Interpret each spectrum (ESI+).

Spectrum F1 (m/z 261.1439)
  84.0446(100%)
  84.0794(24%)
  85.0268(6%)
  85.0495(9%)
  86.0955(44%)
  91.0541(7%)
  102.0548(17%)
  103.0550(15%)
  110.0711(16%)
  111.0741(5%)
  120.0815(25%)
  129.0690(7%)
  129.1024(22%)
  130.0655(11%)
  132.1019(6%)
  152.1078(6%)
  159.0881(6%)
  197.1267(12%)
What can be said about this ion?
Fragments: 120.0815 C8H10N+, 86.0955 C5H12N+, 84.0446 C4H6NO+. Likely formula C11H20N2O5 ([M+H]+, ion C11H21N2O5+). (p = 0.99). It comes off at 0.6 min.
Possible structures for C11H20N2O5 [M+H]+ (probability): 6% Glu-Leu, CC(C)CC(NC(=O)C(N)CCC(=O)O)C(=O)O; 4% glutamylisoleucine, CCC(C)C(NC(=O)C(N)CCC(=O)O)C(=O)O; 90% something else

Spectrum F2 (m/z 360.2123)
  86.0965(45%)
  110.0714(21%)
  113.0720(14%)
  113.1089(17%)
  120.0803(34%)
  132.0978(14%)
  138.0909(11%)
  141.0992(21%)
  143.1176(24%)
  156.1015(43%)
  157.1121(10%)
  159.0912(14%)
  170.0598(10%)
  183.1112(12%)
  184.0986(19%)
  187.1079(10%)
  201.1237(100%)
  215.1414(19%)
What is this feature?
Peaks explained: 201.1237 C9H17N2O3+, 86.0965 C5H12N+. Likely formula C16H29N3O6 ([M+H]+, ion C16H30N3O6+). (p = 0.91). It comes off at 3.6 min.

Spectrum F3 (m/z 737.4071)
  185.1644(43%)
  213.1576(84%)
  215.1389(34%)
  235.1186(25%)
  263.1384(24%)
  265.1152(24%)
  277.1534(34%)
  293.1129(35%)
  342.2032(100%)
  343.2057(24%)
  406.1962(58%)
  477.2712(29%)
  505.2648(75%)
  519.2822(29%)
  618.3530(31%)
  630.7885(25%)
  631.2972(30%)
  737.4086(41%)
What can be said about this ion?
Fragments: 406.1962 C20H28N3O6+, 277.1534 C15H21N2O3+, 215.1389 C10H19N2O3+, 185.1644 C10H21N2O+. Likely formula C35H56N6O11 ([M+H]+, ion C35H57N6O11+). (p = 0.97). It comes off at 3.8 min.

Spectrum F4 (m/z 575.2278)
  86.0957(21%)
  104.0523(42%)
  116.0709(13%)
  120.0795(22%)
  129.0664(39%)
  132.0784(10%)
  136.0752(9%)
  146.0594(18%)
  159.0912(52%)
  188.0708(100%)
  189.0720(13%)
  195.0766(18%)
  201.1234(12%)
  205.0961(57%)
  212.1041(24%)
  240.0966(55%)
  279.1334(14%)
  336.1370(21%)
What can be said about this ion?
Peaks explained: 240.0966 C10H14N3O4+, 205.0961 C11H13N2O2+, 188.0708 C11H10NO2+, 159.0912 C10H11N2+. Likely formula C26H34N6O7S ([M+H]+, ion C26H35N6O7S+). (p = 0.97). It comes off at 3.9 min.
Possible structures for C26H34N6O7S [M+H]+ (probability): 22% CSCCC(NC(=O)C(CCC(N)=O)NC(=O)C1CCC(=O)N1)C(=O)NC(Cc1c[nH]c2ccccc12)C(=O)O (in silico); 78% something else

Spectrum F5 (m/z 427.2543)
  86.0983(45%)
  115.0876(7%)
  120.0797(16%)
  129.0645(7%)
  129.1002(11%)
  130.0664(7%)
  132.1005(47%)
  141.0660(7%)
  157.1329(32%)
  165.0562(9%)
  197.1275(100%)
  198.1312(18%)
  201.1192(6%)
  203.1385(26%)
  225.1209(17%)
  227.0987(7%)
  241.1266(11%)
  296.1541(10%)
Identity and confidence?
Fragment formulas: 197.1275 C10H17N2O2+, 157.1329 C8H17N2O+. Likely formula C20H34N4O6 ([M+H]+, ion C20H35N4O6+). (p = 0.92). It comes off at 4.0 min.

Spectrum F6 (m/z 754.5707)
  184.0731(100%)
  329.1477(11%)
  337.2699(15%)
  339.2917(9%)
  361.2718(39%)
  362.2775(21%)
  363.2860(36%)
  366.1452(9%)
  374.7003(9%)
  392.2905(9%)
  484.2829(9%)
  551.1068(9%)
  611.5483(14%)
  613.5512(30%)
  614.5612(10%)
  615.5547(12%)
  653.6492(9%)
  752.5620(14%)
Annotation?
Fragment formulas: 614.5612 C37H77NO3P+, 613.5512 C41H73O3+, 611.5483 C38H76O3P+, 361.2718 C23H37O3+. Formula only (level 4): ion C43H81NO7P+; adduct uncertain. It comes off at 6.0 min.

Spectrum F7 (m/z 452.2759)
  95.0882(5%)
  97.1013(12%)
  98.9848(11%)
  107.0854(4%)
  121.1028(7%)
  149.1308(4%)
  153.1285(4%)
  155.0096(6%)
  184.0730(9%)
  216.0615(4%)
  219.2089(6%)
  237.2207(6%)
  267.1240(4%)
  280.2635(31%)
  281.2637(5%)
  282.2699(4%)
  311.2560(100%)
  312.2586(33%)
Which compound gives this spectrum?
Main product ions: 311.2560 C19H35O3+, 280.2635 C18H34NO+, 97.1013 C7H13+. Composition C21H43NO7P+; not identified further. (p = 1.00). It comes off at 6.3 min.

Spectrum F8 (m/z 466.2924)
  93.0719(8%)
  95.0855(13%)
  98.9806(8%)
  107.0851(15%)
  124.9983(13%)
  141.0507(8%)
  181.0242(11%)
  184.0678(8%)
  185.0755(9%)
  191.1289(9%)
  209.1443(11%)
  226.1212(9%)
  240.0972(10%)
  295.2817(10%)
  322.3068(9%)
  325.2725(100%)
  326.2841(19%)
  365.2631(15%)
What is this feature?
Assigned ions: 325.2725 C20H37O3+, 107.0851 C8H11+, 95.0855 C7H11+. Composition C22H45NO7P+; not identified further. (p = 0.98). It comes off at 6.6 min.

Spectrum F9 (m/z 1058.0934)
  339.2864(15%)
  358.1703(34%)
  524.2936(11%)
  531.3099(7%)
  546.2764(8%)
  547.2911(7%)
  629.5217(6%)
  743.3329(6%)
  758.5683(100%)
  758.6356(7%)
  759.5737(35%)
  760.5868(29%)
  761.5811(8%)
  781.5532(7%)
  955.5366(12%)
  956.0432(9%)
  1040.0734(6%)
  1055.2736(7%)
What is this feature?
No confident match or formula. It comes off at 6.7 min.

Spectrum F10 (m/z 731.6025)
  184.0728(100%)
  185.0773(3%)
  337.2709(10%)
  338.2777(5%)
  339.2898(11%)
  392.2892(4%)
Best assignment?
Lipid: SM 36:1;O2 (C41H83N2O6P, [M+H]+). Only the total of carbons and double bonds is known. It comes off at 7.2 min.

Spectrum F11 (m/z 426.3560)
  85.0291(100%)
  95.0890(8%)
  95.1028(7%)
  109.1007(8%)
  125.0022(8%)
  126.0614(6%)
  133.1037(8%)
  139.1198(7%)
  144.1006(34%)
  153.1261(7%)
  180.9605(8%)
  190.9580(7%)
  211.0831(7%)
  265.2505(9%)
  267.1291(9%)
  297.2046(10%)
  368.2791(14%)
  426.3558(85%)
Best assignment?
Assigned ions: 368.2791 C21H38NO4+, 297.2046 C17H29O4+, 144.1006 C7H14NO2+, 85.0291 C4H5O2+. Composition C25H48NO4+; not identified further. (p = 0.99). It comes off at 7.7 min.

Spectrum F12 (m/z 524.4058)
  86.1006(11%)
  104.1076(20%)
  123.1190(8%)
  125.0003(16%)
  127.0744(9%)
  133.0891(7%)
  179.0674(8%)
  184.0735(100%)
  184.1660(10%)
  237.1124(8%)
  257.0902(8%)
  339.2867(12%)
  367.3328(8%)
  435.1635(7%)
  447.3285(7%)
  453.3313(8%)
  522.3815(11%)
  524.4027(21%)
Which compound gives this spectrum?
Fragment formulas: 453.3313 C23H50O6P+, 127.0744 C7H11O2+, 125.0003 C2H6O4P+, 104.1076 C5H14NO+. Likely formula C27H58NO6P ([M+H]+, ion C27H59NO6P+). Class: Glycerophospholipids. (p = 0.98). It comes off at 8.1 min.
Possible structures for C27H58NO6P [M+H]+ (probability): 46% Edelfosine, CCCCCCCCCCCCCCCCCCOCC(COP(=O)([O-])OCC[N+](C)(C)C)OC; 6% PC(O-1:0/O-18:0), CCCCCCCCCCCCCCCCCCOC(COC)COP(=O)([O-])OCC[N+](C)(C)C; 48% something else

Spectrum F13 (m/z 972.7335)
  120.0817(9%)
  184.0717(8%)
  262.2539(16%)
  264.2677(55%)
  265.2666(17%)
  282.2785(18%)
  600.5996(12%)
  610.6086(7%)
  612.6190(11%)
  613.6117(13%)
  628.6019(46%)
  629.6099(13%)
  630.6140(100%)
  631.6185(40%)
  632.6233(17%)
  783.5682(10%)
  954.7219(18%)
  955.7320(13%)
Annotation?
Fragments: 630.6140 C42H80NO2+, 264.2677 C18H34N+. Likely formula C54H101NO13 ([M+H]+, ion C54H102NO13+). (p = 0.93). It comes off at 8.1 min.

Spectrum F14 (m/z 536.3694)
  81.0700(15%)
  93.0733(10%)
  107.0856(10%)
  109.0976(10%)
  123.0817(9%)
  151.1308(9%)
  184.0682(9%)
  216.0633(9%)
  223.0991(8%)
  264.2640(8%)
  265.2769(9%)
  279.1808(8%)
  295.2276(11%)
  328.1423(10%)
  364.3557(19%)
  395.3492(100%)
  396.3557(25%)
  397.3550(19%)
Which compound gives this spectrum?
Assigned ions: 395.3492 C25H47O3+, 364.3557 C24H46NO+, 81.0700 C6H9+. Composition C27H55NO7P+; not identified further. (p = 0.95). It comes off at 8.3 min.

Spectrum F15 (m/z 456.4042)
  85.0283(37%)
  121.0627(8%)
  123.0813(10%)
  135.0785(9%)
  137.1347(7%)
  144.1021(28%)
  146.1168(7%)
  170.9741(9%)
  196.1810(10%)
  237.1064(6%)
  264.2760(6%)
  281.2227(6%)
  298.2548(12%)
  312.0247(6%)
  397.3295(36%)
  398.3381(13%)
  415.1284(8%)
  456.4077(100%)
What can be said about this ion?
Assigned ions: 397.3295 C24H45O4+, 85.0283 C4H5O2+. [M+H]+ of CAR 20:0, C27H53NO4 (rule-based lipid annotation). It comes off at 9.4 min.

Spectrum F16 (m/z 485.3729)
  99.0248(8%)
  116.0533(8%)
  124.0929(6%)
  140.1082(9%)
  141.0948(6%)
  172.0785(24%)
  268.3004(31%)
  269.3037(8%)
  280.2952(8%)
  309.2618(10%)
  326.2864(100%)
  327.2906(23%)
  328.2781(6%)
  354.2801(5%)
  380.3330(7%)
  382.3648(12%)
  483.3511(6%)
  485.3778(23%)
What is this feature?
Peaks explained: 326.2864 C20H40NS+, 268.3004 C18H38N+. Likely formula C27H52N2O3S ([M+H]+, ion C27H53N2O3S+). (p = 0.90). It comes off at 10.1 min.

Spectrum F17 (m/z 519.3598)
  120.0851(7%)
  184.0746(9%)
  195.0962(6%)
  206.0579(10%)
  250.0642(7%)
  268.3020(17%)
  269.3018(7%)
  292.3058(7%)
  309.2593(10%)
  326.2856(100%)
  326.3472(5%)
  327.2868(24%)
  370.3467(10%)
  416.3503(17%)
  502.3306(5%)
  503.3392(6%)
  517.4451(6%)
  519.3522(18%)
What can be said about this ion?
Fragment formulas: 416.3503 C27H46NO2+, 326.2856 C20H40NS+. Likely formula C30H50N2O3S ([M+H]+, ion C30H51N2O3S+). (p = 0.93). It comes off at 10.2 min.
Possible structures for C30H50N2O3S [M+H]+ (probability): 13% CCCCCCCCC=CCCCCCCCCNC(CS)C(=O)NC(Cc1ccccc1)C(=O)O (in silico); 7% CCCCCCCCCCCCCCCCCC1NC(C(=O)NC(Cc2ccccc2)C(=O)O)CS1 (in silico); 80% something else

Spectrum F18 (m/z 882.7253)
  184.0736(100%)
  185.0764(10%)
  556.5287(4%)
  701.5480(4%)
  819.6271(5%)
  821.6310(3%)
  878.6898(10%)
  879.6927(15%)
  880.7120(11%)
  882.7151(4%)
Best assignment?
Lipid: PC O-44:3 (C52H100NO7P, [M+H]+). It comes off at 10.7 min.

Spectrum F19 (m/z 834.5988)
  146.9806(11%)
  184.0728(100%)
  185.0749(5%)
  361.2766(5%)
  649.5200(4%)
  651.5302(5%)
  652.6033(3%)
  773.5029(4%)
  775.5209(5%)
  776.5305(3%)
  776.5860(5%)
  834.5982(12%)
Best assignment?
Likely formula C48H84NO8P ([M+H]+, ion C48H85NO8P+). Class: Glycerophospholipids. (p = 0.92). It comes off at 10.7 min.

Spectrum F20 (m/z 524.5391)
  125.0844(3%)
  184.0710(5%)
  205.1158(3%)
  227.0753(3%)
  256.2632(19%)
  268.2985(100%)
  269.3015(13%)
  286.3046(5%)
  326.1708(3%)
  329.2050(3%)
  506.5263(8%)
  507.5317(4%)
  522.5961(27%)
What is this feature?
Peaks explained: 506.5263 C34H68NO+, 268.2985 C18H38N+, 256.2632 C16H34NO+. Likely formula C34H69NO2 ([M+H]+, ion C34H70NO2+). (p = 0.94). It comes off at 11.7 min.
Possible structures for C34H69NO2 [M+H]+ (probability): 30% N-[(2S,3R)-3-hydroxyoctadecan-2-yl]hexadecanamide, CCCCCCCCCCCCCCCC(=O)NC(C)C(O)CCCCCCCCCCCCCCC; 70% something else

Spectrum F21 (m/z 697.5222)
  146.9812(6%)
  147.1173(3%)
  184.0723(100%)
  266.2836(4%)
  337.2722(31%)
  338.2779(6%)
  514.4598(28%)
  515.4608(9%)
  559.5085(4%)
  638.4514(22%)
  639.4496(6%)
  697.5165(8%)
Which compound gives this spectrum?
Peaks explained: 638.4514 C34H66NNaO6P+, 146.9812 C2H5NaO4P+. Composition C37H75N2NaO6P+; not identified further. (p = 0.95). It comes off at 13.3 min.

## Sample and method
Species: Homo sapiens
Mass spectrometer: maXis
Study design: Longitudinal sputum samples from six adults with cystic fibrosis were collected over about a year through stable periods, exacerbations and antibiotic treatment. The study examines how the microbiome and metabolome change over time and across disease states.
Extract: ethyl acetate and methanol
Material: sputum
Clinical group: cystic fibrosis
Method: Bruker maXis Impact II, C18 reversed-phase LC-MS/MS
Data set: Longitudinal CF Sputum Samples
Tags: Cystic Fibrosis
Accession: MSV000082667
